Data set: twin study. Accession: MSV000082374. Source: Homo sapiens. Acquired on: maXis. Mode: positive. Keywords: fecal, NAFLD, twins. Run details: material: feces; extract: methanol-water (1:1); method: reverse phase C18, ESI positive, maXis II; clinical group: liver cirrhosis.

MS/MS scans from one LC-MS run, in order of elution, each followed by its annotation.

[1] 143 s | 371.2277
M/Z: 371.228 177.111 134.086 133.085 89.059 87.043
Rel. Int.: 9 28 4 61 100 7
ion: [C16H35O9+ (precursor)] [C8H17O4+] - [C6H13O3+] [C4H9O2+] [C4H7O2+]
Identity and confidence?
The ion is C16H35O9+. Class: Organooxygen compounds.

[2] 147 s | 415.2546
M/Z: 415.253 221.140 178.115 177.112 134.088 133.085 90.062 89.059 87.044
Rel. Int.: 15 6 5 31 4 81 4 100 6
ion: [C18H39O10+ (precursor)] - - [C8H17O4+] - [C6H13O3+] - [C4H9O2+] [C4H7O2+]
Annotation?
C18H38O10, seen as [M+H]+. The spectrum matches Nonaethylene glycol, OCCOCCOCCOCCOCCOCCOCCOCCOCCO (MSI level 2).

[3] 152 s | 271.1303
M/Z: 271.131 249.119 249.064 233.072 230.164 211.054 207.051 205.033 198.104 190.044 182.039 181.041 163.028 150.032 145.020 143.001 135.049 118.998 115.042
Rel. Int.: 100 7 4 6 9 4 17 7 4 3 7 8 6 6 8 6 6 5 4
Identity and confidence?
No annotation.

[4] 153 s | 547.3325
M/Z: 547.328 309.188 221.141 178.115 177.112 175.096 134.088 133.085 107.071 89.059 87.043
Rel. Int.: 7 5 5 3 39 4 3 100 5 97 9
ion: [C24H51O13+ (precursor)] - - - [C8H17O4+] [C8H15O4+] - [C6H13O3+] [C4H11O3+] [C4H9O2+] [C4H7O2+]
Identity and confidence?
The ion is C24H51O13+. Class: Organooxygen compounds.

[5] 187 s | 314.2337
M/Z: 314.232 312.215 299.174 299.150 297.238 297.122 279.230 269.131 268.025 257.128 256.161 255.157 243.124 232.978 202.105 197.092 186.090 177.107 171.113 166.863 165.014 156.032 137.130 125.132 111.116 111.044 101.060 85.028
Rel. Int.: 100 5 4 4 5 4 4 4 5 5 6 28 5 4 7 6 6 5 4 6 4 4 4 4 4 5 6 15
ion: [C17H32NO4+ (precursor)] - - - - - - - - - - - - - - - - - - - - - - [C9H17+] [C8H15+] [C6H7O2+] [C5H9O2+] [C4H5O2+]
Best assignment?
[M+H]+ of CAR 10:1, C17H31NO4 (rule-based lipid annotation).

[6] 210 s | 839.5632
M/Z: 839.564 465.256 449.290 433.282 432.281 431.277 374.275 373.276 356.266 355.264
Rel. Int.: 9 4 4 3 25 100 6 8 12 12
ion: [C48H80NaO10+ (precursor)] - [C26H41O6+] - - - - - [C22H37NaO2+•] [C24H35O2+]
Annotation?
The ion is C48H80NaO10+. Class: Steroids and steroid derivatives.

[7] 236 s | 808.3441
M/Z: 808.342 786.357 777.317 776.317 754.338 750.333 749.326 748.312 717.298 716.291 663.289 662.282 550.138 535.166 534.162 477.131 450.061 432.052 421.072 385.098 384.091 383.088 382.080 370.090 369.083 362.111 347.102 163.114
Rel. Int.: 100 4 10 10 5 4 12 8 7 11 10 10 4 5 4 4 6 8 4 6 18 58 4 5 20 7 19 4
ion: [C43H51N3NaO11+ (precursor)] - - [C42H47N3NaO10+ (CH4O lost)] - - - - - - - [C37H41N3NaO7+] - - [C29H25N3NaO6+] - - - - - - - - - - - - -
Best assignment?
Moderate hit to Rifaximin, COC1C=COC2(C)Oc3c(C)c(O)c4c(O)c(c5c(nc6cc(C)ccn65)c4c3C2=O)NC(=O)C(C)=CC=CC(C)C(O)C(C)C(O)C(C)C(OC(C)=O)C1C; C43H51N3O11 as [M+Na]+. The formula is firmer than the structure.

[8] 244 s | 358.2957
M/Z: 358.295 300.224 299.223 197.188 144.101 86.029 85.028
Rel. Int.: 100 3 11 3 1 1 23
ion: [C20H40NO4+ (precursor)] - [C17H31O4+ (C3H9N lost)] - [C7H14NO2+] - [C4H5O2+]
Identity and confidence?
Lipid: CAR 13:0 (C20H39NO4, [M+H]+).

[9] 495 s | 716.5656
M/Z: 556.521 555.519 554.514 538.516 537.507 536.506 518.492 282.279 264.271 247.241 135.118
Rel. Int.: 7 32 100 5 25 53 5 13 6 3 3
ion: - - [C34H68NO4+] [C34H68NO3+] - [C34H66NO3+] [C34H64NO2+] [C18H36NO+] - - -
Which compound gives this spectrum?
Lipid HexCer 34:0;O4 (C40H79NO10, [M+H-H2O]+); chains and positions are not fixed.
